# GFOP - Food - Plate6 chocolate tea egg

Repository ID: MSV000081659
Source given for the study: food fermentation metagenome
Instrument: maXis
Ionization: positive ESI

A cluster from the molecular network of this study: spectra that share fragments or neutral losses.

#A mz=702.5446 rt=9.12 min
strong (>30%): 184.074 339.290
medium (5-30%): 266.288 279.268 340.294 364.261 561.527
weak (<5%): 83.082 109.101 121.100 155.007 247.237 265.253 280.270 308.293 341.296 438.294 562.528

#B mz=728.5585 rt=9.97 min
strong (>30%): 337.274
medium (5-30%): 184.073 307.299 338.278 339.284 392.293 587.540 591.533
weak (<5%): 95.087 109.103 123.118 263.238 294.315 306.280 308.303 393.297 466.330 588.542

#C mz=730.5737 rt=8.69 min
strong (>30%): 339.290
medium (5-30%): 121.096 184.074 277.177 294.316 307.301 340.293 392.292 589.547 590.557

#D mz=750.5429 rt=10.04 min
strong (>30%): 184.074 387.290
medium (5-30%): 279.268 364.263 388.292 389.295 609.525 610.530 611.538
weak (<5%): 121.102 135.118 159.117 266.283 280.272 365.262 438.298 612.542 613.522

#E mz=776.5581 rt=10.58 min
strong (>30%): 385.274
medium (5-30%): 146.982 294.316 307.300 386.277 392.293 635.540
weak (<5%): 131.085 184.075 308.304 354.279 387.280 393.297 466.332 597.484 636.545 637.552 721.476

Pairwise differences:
E vs B: delta m/z 48.000, +C4
C vs B: delta m/z 2.015, +H2
C vs A: delta m/z 28.029, +C2H4
D vs A: delta m/z 47.998, +C4

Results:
E: Likely formula C45H78NO7P ([M+H]+, ion C45H79NO7P+). Class: Glycerophospholipids.
B: Ion formula C41H79NO7P+; adduct and structure open.
C: Fragment formulas: 590.557 C35H77NO3P+, 339.290 C21H39O3+, 184.074 C5H15NO4P+. Ion formula C41H81NO7P+; adduct and structure open.
A: Ion formula C39H77NO7P+; adduct and structure open. Class: Glycerophospholipids.
D: Ion formula C43H77NO7P+; adduct and structure open.
